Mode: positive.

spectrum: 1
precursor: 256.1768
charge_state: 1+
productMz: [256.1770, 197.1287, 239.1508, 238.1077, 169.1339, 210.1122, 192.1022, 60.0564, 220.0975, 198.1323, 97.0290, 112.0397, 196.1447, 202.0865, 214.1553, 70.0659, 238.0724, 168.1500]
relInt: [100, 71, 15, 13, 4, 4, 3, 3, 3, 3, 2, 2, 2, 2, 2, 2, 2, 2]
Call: C11H22N5O2+; most likely C11H21N5O2 as [M+H]+. No structure assigned. Class: Carboxylic acids and derivatives. RT 322 s.
Fragment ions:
- 169.1339: C9H17N2O+ (C2H5N3O lost)
- 197.1287: C10H17N2O2+ (CH5N3 lost)
- 239.1508: C11H19N4O2+ (NH3 lost)
- 256.1770: C11H22N5O2+ (precursor)

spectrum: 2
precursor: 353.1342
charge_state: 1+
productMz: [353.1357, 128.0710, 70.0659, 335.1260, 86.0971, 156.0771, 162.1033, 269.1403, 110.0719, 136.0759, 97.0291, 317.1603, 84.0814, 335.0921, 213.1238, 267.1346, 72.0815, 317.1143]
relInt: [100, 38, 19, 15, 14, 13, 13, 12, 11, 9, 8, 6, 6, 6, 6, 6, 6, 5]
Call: C16H21N2O7+ fits the precursor and fragments; [M+H]+ of C16H20N2O7. Structure not assigned. RT 321 s.
Fragment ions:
- 70.0659: C4H8N+
- 72.0815: C4H10N+
- 84.0814: C5H10N+
- 86.0971: C5H12N+
- 97.0291: C5H5O2+
- 128.0710: C6H10NO2+
- 136.0759: C8H10NO+
- 213.1238: C10H17N2O3+
- 267.1346: C13H19N2O4+ (C3H2O3 lost)
- 269.1403: C14H21O5+ (C2N2O2 lost)
- 317.1143: C16H17N2O5+ (2 H2O lost)
- 335.1260: C16H19N2O6+ (H2O lost)
- 353.1357: C16H21N2O7+ (precursor)

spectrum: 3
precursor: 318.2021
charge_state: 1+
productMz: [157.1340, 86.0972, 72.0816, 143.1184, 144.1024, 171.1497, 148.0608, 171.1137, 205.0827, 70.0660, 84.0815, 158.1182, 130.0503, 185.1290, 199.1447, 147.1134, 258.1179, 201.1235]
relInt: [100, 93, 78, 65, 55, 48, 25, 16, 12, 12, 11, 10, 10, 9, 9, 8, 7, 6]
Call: C14H28N3O5+; most likely C14H27N3O5 as [M+H]+. No structure assigned. RT 325 s.
Fragment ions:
- 70.0660: C4H8N+
- 72.0816: C4H10N+
- 84.0815: C5H10N+
- 86.0972: C5H12N+
- 130.0503: C5H8NO3+
- 143.1184: C7H15N2O+
- 144.1024: C7H14NO2+
- 147.1134: C6H15N2O2+
- 148.0608: C5H10NO4+
- 157.1340: C8H17N2O+
- 158.1182: C8H16NO2+
- 171.1137: C8H15N2O2+
- 171.1497: C9H19N2O+
- 185.1290: C9H17N2O2+
- 199.1447: C10H19N2O2+
- 201.1235: C9H17N2O3+
- 205.0827: C7H13N2O5+

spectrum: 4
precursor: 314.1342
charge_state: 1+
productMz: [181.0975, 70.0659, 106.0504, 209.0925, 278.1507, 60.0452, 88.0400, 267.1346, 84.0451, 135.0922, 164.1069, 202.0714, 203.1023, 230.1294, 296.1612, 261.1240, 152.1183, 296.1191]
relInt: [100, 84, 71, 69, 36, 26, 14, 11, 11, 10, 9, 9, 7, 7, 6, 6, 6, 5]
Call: C13H20N3O6+; most likely C13H19N3O6 as [M+H]+. No structure assigned. Class: Polypeptides. RT 322 s.
Fragment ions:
- 60.0452: C2H6NO+
- 70.0659: C4H8N+
- 84.0451: C4H6NO+
- 88.0400: C3H6NO2+
- 106.0504: C3H8NO3+
- 135.0922: C8H11N2+
- 152.1183: C8H14N3+
- 164.1069: C10H14NO+
- 181.0975: C9H13N2O2+
- 202.0714: C8H12NO5+
- 209.0925: C10H13N2O3+

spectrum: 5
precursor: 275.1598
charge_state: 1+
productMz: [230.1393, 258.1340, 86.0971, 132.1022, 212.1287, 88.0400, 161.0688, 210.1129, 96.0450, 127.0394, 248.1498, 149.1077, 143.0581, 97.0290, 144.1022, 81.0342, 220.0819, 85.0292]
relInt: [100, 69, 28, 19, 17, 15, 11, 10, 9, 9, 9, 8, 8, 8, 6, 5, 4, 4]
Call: Composition C12H23N2O5+; not identified further. This ion alone may not settle the call. RT 317 s.
Fragment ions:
- 81.0342: C5H5O+
- 86.0971: C5H12N+
- 88.0400: C3H6NO2+
- 96.0450: C5H6NO+
- 97.0290: C5H5O2+
- 127.0394: C6H7O3+
- 132.1022: C6H14NO2+
- 144.1022: C7H14NO2+
- 149.1077: C9H13N2+
- 210.1129: C11H16NO3+ (CH7NO2 lost)
- 212.1287: C11H18NO3+ (CH5NO2 lost)
- 230.1393: C11H20NO4+ (CH3NO lost)
- 248.1498: C11H22NO5+ (HCN lost)
- 258.1340: C12H20NO5+ (NH3 lost)

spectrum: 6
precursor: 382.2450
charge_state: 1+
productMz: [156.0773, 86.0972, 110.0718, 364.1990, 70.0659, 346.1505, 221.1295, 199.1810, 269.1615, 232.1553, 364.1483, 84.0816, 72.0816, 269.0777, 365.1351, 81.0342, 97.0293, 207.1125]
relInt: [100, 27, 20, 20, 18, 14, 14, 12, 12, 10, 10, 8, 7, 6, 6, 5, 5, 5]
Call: C18H32N5O4+; most likely C18H31N5O4 as [M+H]+. No structure assigned. Class: Polypeptides. RT 324 s.
Fragment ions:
- 70.0659: C4H8N+
- 72.0816: C4H10N+
- 81.0342: C5H5O+
- 84.0816: C5H10N+
- 86.0972: C5H12N+
- 97.0293: C5H5O2+
- 110.0718: C5H8N3+
- 156.0773: C6H10N3O2+
- 199.1810: C11H23N2O+
- 221.1295: C12H17N2O2+
- 232.1553: C11H22NO4+
- 269.1615: C12H21N4O3+

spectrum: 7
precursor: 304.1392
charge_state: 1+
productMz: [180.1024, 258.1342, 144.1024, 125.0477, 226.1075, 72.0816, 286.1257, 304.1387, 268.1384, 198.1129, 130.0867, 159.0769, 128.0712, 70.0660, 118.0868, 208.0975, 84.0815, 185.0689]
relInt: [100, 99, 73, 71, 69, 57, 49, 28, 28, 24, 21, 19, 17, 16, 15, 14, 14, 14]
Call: Composition C13H22NO7+; not identified further. RT 327 s.
Fragment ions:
- 70.0660: C4H8N+
- 72.0816: C4H10N+
- 84.0815: C5H10N+
- 118.0868: C5H12NO2+
- 125.0477: C6H7NO2+•
- 128.0712: C6H10NO2+
- 130.0867: C6H12NO2+
- 144.1024: C7H14NO2+
- 180.1024: C10H14NO2+
- 185.0689: C8H11NO4+•
- 198.1129: C10H16NO3+
- 208.0975: C11H14NO3+ (C2H8O4 lost)
- 226.1075: C11H16NO4+ (C2H6O3 lost)
- 258.1342: C12H20NO5+ (CH2O2 lost)
- 304.1387: C13H22NO7+ (precursor)

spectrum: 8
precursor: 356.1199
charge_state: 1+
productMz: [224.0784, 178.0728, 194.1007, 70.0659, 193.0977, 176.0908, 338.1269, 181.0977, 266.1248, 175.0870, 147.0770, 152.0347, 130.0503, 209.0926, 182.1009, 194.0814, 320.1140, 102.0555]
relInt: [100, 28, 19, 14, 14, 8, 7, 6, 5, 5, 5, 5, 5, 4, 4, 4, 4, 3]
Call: C13H18N5O7+; most likely C13H17N5O7 as [M+H]+. No structure assigned. RT 326 s.
Fragment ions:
- 70.0659: C4H8N+
- 130.0503: C5H8NO3+
- 147.0770: C5H11N2O3+
- 152.0347: C7H6NO3+
- 175.0870: C10H11N2O+
- 178.0728: C7H8N5O+
- 181.0977: C9H13N2O2+
- 193.0977: C10H13N2O2+
- 224.0784: C8H10N5O3+

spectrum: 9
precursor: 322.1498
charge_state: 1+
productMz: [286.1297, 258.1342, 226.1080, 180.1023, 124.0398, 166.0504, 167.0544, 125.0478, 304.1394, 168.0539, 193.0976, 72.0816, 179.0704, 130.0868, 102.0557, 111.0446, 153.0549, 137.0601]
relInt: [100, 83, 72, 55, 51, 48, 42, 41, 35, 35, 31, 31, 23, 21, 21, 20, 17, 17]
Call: C13H24NO8+; most likely C13H23NO8 as [M+H]+. No structure assigned. RT 326 s.
Fragment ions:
- 72.0816: C4H10N+
- 102.0557: C4H8NO2+
- 111.0446: C6H7O2+
- 124.0398: C6H6NO2+
- 125.0478: C6H7NO2+•
- 130.0868: C6H12NO2+
- 137.0601: C8H9O2+
- 153.0549: C8H9O3+
- 166.0504: C8H8NO3+
- 179.0704: C10H11O3+
- 180.1023: C10H14NO2+
- 226.1080: C11H16NO4+ (C2H8O4 lost)
- 258.1342: C12H20NO5+ (CH2O2 + H2O lost)
- 286.1297: C13H20NO6+ (2 H2O lost)
- 304.1394: C13H22NO7+ (H2O lost)

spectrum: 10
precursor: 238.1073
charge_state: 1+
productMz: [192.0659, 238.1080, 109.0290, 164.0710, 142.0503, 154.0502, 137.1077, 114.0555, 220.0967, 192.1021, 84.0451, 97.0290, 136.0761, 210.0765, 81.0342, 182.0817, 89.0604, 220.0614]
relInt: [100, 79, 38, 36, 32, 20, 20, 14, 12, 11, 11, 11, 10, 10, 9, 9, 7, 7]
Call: Composition C12H16NO4+; not identified further. RT 322 s.
Fragment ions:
- 81.0342: C5H5O+
- 84.0451: C4H6NO+
- 89.0604: C4H9O2+
- 97.0290: C5H5O2+
- 109.0290: C6H5O2+
- 114.0555: C5H8NO2+
- 136.0761: C8H10NO+
- 142.0503: C6H8NO3+ (C6H8O lost)
- 154.0502: C7H8NO3+ (C5H8O lost)
- 164.0710: C9H10NO2+ (C3H6O2 lost)
- 182.0817: C9H12NO3+ (C3H4O lost)
- 192.0659: C10H10NO3+ (C2H6O lost)
- 192.1021: C11H14NO2+ (CH2O2 lost)
- 210.0765: C10H12NO4+ (C2H4 lost)
- 238.1080: C12H16NO4+ (precursor)

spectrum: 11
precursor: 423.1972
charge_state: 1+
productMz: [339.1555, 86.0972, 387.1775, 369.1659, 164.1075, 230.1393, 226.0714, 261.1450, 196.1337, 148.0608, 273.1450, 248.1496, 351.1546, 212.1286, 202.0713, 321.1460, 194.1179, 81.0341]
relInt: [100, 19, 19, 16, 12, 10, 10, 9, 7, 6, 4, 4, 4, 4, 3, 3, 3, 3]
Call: C17H31N2O10+; most likely C17H30N2O10 as [M+H]+. No structure assigned. Class: Carboxylic acids and derivatives. RT 321 s.
Ranked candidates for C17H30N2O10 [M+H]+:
- CC(C)CC(NCC(=O)C(O)C(O)C(O)CO)C(=O)NC(CCC(=O)O)C(=O)O (in silico) (0.14)
- N-Fructosyl isoleucylglutamate, CCC(C)C(NCC1(O)OCC(O)C(O)C1O)C(=O)NC(CCC(=O)O)C(=O)O (0.05)
- CCC(C)C(NCC(=O)C(O)C(O)C(O)CO)C(=O)NC(CCC(=O)O)C(=O)O (in silico) (0.03)
- something else (0.78)
Fragment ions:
- 86.0972: C5H12N+
- 148.0608: C5H10NO4+
- 164.1075: C10H14NO+
- 196.1337: C11H18NO2+
- 212.1286: C11H18NO3+
- 226.0714: C10H12NO5+
- 230.1393: C11H20NO4+
- 248.1496: C11H22NO5+
- 261.1450: C11H21N2O5+
- 273.1450: C12H21N2O5+
- 339.1555: C16H23N2O6+ (CH8O4 lost)
- 387.1775: C17H27N2O8+ (2 H2O lost)

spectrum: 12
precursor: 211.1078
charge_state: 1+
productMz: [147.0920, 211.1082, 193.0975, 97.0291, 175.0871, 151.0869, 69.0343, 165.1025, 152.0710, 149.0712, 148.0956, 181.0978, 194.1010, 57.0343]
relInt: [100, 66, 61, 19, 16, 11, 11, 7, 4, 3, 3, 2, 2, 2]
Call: Composition C10H15N2O3+; not identified further. RT 324 s.
Fragment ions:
- 69.0343: C4H5O+
- 97.0291: C5H5O2+
- 147.0920: C9H11N2+ (CH2O2 + H2O lost)
- 151.0869: C8H11N2O+ (C2H4O2 lost)
- 165.1025: C9H13N2O+ (CH2O2 lost)
- 175.0871: C10H11N2O+ (2 H2O lost)
- 193.0975: C10H13N2O2+ (H2O lost)
- 211.1082: C10H15N2O3+ (precursor)

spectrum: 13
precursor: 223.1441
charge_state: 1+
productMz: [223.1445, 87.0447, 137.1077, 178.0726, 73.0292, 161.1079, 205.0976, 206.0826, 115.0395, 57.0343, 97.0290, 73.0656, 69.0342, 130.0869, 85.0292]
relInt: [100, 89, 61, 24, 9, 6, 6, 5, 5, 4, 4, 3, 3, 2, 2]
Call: Composition C12H19N2O2+; not identified further. RT 326 s.
Fragment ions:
- 57.0343: C3H5O+
- 73.0292: C3H5O2+
- 87.0447: C4H7O2+
- 97.0290: C5H5O2+
- 137.1077: C8H13N2+ (C4H6O2 lost)
- 161.1079: C10H13N2+ (C2H6O2 lost)
- 223.1445: C12H19N2O2+ (precursor)

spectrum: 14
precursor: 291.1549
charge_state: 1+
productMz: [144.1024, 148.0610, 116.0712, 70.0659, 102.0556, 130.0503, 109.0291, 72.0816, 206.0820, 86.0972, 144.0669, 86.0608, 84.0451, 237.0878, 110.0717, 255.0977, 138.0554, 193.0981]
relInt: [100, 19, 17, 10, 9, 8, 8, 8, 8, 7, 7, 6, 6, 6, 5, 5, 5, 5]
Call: Ion formula probably C12H23N2O6+. RT 318 s.
Fragment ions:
- 70.0659: C4H8N+
- 72.0816: C4H10N+
- 84.0451: C4H6NO+
- 86.0608: C4H8NO+
- 86.0972: C5H12N+
- 102.0556: C4H8NO2+
- 109.0291: C6H5O2+
- 116.0712: C5H10NO2+
- 130.0503: C5H8NO3+
- 138.0554: C7H8NO2+
- 144.0669: C6H10NO3+
- 144.1024: C7H14NO2+
- 148.0610: C5H10NO4+
- 193.0981: C10H13N2O2+ (C2H10O4 lost)
- 206.0820: C11H12NO3+ (CH11NO3 lost)

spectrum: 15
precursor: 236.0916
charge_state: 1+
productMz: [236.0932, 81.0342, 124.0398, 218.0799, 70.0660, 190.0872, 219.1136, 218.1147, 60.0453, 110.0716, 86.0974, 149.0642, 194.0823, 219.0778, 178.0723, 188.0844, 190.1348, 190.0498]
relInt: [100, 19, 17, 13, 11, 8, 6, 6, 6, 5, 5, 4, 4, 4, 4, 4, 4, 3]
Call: Composition C12H14NO4+; not identified further. RT 324 s.
Fragment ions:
- 60.0453: C2H6NO+
- 70.0660: C4H8N+
- 81.0342: C5H5O+
- 124.0398: C6H6NO2+
- 190.0498: C10H8NO3+ (C2H6O lost)
- 190.0872: C11H12NO2+ (CH2O2 lost)
- 194.0823: C10H12NO3+ (C2H2O lost)
- 236.0932: C12H14NO4+ (precursor)

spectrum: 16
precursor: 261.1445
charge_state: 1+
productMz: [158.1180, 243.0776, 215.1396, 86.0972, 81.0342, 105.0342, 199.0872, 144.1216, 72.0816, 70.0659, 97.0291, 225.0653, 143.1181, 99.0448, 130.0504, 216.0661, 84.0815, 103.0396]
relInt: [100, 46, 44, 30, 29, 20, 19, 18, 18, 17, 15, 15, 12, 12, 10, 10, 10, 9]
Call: C11H21N2O5+; most likely C11H20N2O5 as [M+H]+. No structure assigned. Class: Carboxylic acids and derivatives. RT 326 s.
Fragment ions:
- 70.0659: C4H8N+
- 72.0816: C4H10N+
- 81.0342: C5H5O+
- 84.0815: C5H10N+
- 86.0972: C5H12N+
- 97.0291: C5H5O2+
- 99.0448: C5H7O2+
- 103.0396: C4H7O3+
- 105.0342: C7H5O+
- 130.0504: C5H8NO3+
- 143.1181: C7H15N2O+
- 158.1180: C8H16NO2+
- 215.1396: C10H19N2O3+ (CH2O2 lost)

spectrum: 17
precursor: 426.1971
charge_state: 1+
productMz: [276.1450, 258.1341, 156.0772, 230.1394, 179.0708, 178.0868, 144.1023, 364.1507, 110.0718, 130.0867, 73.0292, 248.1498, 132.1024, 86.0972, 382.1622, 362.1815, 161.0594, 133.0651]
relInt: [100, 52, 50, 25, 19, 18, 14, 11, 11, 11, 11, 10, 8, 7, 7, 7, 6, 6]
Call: C17H32NO11+; most likely C17H31NO11 as [M+H]+. No structure assigned. RT 321 s.
Fragment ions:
- 73.0292: C3H5O2+
- 86.0972: C5H12N+
- 130.0867: C6H12NO2+
- 132.1024: C6H14NO2+
- 133.0651: C9H9O+
- 144.1023: C7H14NO2+
- 178.0868: C10H12NO2+
- 179.0708: C10H11O3+
- 230.1394: C11H20NO4+
- 248.1498: C11H22NO5+
- 258.1341: C12H20NO5+
- 276.1450: C12H22NO6+
- 362.1815: C16H28NO8+ (CH2O2 + H2O lost)

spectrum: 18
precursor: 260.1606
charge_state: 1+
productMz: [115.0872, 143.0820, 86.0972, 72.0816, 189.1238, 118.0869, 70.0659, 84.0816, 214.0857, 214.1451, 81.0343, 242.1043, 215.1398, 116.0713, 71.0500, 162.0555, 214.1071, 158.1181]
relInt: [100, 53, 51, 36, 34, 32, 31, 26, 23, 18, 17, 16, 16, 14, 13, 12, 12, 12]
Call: C11H22N3O4+; most likely C11H21N3O4 as [M+H]+. No structure assigned. RT 323 s.
Ranked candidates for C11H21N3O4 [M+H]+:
- Ala-Ala-Val, CC(N)C(=O)NC(C)C(=O)NC(C(=O)O)C(C)C (0.30)
- something else (0.70)
Fragment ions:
- 70.0659: C4H8N+
- 71.0500: C4H7O+
- 72.0816: C4H10N+
- 81.0343: C5H5O+
- 84.0816: C5H10N+
- 86.0972: C5H12N+
- 115.0872: C5H11N2O+
- 116.0713: C5H10NO2+
- 118.0869: C5H12NO2+
- 143.0820: C6H11N2O2+
- 158.1181: C8H16NO2+
- 189.1238: C8H17N2O3+ (C3H5NO lost)
- 215.1398: C10H19N2O3+ (CH3NO lost)

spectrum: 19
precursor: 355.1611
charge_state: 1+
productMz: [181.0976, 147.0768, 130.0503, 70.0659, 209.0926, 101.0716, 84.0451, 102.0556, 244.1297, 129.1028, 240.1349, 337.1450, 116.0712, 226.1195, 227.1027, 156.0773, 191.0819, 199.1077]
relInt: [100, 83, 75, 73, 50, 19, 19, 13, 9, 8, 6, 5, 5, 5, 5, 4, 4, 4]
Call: C15H23N4O6+; most likely C15H22N4O6 as [M+H]+. No structure assigned. RT 321 s.
Ranked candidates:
- Glu-Pro-Gln, NC(=O)CCC(NC(=O)C1CCCN1C(=O)C(N)CCC(=O)O)C(=O)O as [M+H-H2O]+ (0.19)
- NC(=O)CCC(NC(=O)C1CCCN1C(=O)C1CCC(=O)N1)C(=O)O as [M+H]+ (in silico) (0.15)
- something else (0.66)
Fragment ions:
- 70.0659: C4H8N+
- 84.0451: C4H6NO+
- 101.0716: C4H9N2O+
- 102.0556: C4H8NO2+
- 116.0712: C5H10NO2+
- 129.1028: C6H13N2O+
- 130.0503: C5H8NO3+
- 147.0768: C5H11N2O3+
- 156.0773: C6H10N3O2+
- 181.0976: C9H13N2O2+
- 191.0819: C10H11N2O2+
- 209.0926: C10H13N2O3+
- 226.1195: C10H16N3O3+
- 227.1027: C10H15N2O4+
- 240.1349: C11H18N3O3+
- 244.1297: C10H18N3O4+

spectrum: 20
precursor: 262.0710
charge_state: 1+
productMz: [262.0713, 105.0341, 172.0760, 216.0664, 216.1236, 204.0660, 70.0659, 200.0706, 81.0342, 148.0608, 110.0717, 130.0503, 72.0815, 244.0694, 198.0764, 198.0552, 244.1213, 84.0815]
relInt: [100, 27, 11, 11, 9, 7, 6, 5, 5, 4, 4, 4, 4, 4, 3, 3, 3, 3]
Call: Ion formula probably C13H12NO5+. RT 321 s.
Fragment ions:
- 81.0342: C5H5O+
- 105.0341: C7H5O+
- 130.0503: C5H8NO3+
- 172.0760: C11H10NO+ (C2H2O4 lost)
- 198.0552: C12H8NO2+ (CH2O2 + H2O lost)
- 200.0706: C12H10NO2+ (CH2O3 lost)
- 204.0660: C11H10NO3+ (C2H2O2 lost)
- 216.0664: C12H10NO3+ (CH2O2 lost)
- 262.0713: C13H12NO5+ (precursor)

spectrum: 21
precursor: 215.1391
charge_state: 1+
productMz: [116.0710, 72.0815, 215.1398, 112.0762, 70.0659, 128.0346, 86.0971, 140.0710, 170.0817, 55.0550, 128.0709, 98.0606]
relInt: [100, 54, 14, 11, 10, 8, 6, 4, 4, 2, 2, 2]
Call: [M+H]+ of Valylproline (C10H18N2O3); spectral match. CC(C)C(N)C(=O)N1CCCC1C(=O)O Regioisomers cannot be ruled out by MS2. Compound class: Carboxylic acids and derivatives. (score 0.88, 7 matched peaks) Possibly an in-source product of scan 18. RT 322 s.
Fragment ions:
- 55.0550: C4H7+
- 70.0659: C4H8N+ pyrrolinium (proline/pyrrolidine immonium)
- 72.0815: C4H10N+ valine immonium
- 86.0971: C5H12N+
- 116.0710: C5H10NO2+ (*N1CCCC1C(=O)O)
- 170.0817: C8H12NO3+ (C2H7N lost)
- 215.1398: C10H19N2O3+ (precursor)

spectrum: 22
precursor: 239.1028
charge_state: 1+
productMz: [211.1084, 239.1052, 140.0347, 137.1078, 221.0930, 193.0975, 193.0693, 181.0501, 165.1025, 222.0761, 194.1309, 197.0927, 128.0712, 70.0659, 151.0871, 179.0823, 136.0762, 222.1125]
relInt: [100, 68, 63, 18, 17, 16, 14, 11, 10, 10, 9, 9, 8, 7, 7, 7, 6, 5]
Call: Composition C11H15N2O4+; not identified further. Class: Carboxylic acids and derivatives. RT 325 s.
Fragment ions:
- 70.0659: C4H8N+
- 128.0712: C6H10NO2+
- 136.0762: C8H10NO+
- 137.1078: C8H13N2+
- 140.0347: C6H6NO3+ (C5H9NO lost)
- 151.0871: C8H11N2O+ (C3H4O3 lost)
- 165.1025: C9H13N2O+ (C2H2O3 lost)
- 179.0823: C9H11N2O2+ (C2H4O2 lost)
- 181.0501: C9H9O4+ (C2H6N2 lost)
- 193.0975: C10H13N2O2+ (CH2O2 lost)
- 197.0927: C9H13N2O3+ (C2H2O lost)
- 211.1084: C10H15N2O3+ (CO lost)
- 221.0930: C11H13N2O3+ (H2O lost)
- 222.0761: C11H12NO4+ (NH3 lost)
- 239.1052: C11H15N2O4+ (precursor)

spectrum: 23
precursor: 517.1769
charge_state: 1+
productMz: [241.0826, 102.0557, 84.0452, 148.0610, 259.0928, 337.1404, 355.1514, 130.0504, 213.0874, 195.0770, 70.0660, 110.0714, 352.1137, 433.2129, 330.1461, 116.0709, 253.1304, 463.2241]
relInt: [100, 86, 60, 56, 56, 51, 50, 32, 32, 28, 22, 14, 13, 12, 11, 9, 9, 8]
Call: Composition C20H29N4O12+; not identified further. RT 323 s.
Fragment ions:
- 70.0660: C4H8N+
- 84.0452: C4H6NO+
- 102.0557: C4H8NO2+
- 110.0714: C5H8N3+
- 116.0709: C5H10NO2+
- 130.0504: C5H8NO3+
- 148.0610: C5H10NO4+
- 195.0770: C9H11N2O3+
- 213.0874: C9H13N2O4+
- 241.0826: C10H13N2O5+
- 253.1304: C11H17N4O3+
- 259.0928: C10H15N2O6+
- 330.1461: C17H20N3O4+
- 337.1404: C16H21N2O6+
- 352.1137: C12H20N2O10+•
- 355.1514: C16H23N2O7+

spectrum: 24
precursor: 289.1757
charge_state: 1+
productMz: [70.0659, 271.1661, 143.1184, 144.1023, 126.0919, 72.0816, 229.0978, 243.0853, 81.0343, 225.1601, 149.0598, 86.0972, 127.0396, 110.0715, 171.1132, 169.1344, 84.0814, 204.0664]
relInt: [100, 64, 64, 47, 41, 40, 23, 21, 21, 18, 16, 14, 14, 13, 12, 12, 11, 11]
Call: C13H25N2O5+; most likely C13H24N2O5 as [M+H]+. No structure assigned. RT 326 s.
Fragment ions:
- 70.0659: C4H8N+
- 72.0816: C4H10N+
- 81.0343: C5H5O+
- 84.0814: C5H10N+
- 86.0972: C5H12N+
- 126.0919: C7H12NO+
- 127.0396: C6H7O3+
- 143.1184: C7H15N2O+
- 144.1023: C7H14NO2+
- 149.0598: C9H9O2+
- 169.1344: C9H17N2O+
- 171.1132: C8H15N2O2+
- 225.1601: C12H21N2O2+ (CH2O2 + H2O lost)
- 271.1661: C13H23N2O4+ (H2O lost)

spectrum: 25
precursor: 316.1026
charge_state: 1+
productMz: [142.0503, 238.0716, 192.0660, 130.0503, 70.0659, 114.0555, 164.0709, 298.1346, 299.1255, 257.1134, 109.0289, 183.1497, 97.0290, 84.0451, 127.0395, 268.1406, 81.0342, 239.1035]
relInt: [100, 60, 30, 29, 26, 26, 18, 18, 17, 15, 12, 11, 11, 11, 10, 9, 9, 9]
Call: Composition C13H18NO8+; not identified further. RT 322 s.
Fragment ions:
- 70.0659: C4H8N+
- 81.0342: C5H5O+
- 84.0451: C4H6NO+
- 97.0290: C5H5O2+
- 109.0289: C6H5O2+
- 114.0555: C5H8NO2+
- 127.0395: C6H7O3+
- 130.0503: C5H8NO3+
- 142.0503: C6H8NO3+
- 164.0709: C9H10NO2+
- 192.0660: C10H10NO3+
- 238.0716: C11H12NO5+ (C2H6O3 lost)

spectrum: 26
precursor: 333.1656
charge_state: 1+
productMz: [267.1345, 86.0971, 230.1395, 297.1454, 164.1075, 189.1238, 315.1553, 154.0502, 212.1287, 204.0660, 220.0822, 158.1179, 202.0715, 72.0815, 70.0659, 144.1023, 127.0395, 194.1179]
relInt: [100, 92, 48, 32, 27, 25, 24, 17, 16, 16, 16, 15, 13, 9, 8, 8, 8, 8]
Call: Composition C14H25N2O7+; not identified further. Class: Carboxylic acids and derivatives. RT 321 s.
Fragment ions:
- 70.0659: C4H8N+
- 72.0815: C4H10N+
- 86.0971: C5H12N+
- 127.0395: C6H7O3+
- 144.1023: C7H14NO2+
- 154.0502: C7H8NO3+
- 158.1179: C8H16NO2+
- 164.1075: C10H14NO+
- 189.1238: C8H17N2O3+
- 194.1179: C11H16NO2+
- 202.0715: C8H12NO5+
- 204.0660: C11H10NO3+
- 212.1287: C11H18NO3+
- 220.0822: C8H14NO6+
- 230.1395: C11H20NO4+
- 267.1345: C13H19N2O4+ (CH6O3 lost)
- 297.1454: C14H21N2O5+ (2 H2O lost)
- 315.1553: C14H23N2O6+ (H2O lost)

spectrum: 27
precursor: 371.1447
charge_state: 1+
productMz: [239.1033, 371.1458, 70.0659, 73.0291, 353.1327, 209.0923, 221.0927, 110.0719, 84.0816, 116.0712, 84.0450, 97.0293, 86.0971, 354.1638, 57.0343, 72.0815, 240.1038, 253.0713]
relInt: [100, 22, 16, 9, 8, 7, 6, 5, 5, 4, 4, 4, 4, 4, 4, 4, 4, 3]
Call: Level 4: C16H22N2O8 | [M+H]+. RT 319 s.
Fragment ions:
- 70.0659: C4H8N+
- 73.0291: C3H5O2+
- 84.0450: C4H6NO+
- 84.0816: C5H10N+
- 86.0971: C5H12N+
- 97.0293: C5H5O2+
- 116.0712: C5H10NO2+
- 209.0923: C10H13N2O3+
- 221.0927: C11H13N2O3+
- 239.1033: C11H15N2O4+
- 371.1458: C16H23N2O8+ (precursor)

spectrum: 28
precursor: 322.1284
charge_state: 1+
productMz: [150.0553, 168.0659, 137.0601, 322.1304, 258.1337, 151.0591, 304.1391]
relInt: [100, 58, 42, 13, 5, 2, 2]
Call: Ion formula probably C16H20NO6+. RT 318 s.
Fragment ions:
- 137.0601: C8H9O2+
- 150.0553: C8H8NO2+
- 168.0659: C8H10NO3+
- 322.1304: C16H20NO6+ (precursor)

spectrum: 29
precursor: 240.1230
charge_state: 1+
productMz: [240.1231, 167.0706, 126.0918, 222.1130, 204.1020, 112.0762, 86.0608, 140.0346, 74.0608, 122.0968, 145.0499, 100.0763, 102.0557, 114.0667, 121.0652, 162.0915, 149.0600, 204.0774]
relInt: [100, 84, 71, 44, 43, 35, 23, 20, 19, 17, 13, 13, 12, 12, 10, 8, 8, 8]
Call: Composition C12H18NO4+; not identified further. RT 318 s.
Fragment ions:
- 74.0608: C3H8NO+
- 86.0608: C4H8NO+
- 100.0763: C5H10NO+
- 102.0557: C4H8NO2+
- 112.0762: C6H10NO+
- 121.0652: C8H9O+
- 122.0968: C8H12N+
- 126.0918: C7H12NO+
- 140.0346: C6H6NO3+
- 145.0499: C6H9O4+ (C6H9N lost)
- 149.0600: C9H9O2+ (C3H9NO2 lost)
- 162.0915: C10H12NO+ (C2H6O3 lost)
- 167.0706: C9H11O3+ (C3H7NO lost)
- 204.1020: C12H14NO2+ (2 H2O lost)
- 222.1130: C12H16NO3+ (H2O lost)
- 240.1231: C12H18NO4+ (precursor)

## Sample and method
Source given for the study: cereal vinegar sediment (food)
Mass spectrometer: Q Exactive HF-X
Study design: Untargeted LC-MS/MS profiling of the metabolite composition of cereal vinegar sediment, a precipitate from traditional grain vinegar. Runs are replicate extracts of the same sediment in positive mode; the hepatoprotective mouse study is not part of these runs.
Run details: method: positive mode, HSS T3, Q Exactive HF-X; extract: 80% methanol; material: cereal vinegar sediment
Title: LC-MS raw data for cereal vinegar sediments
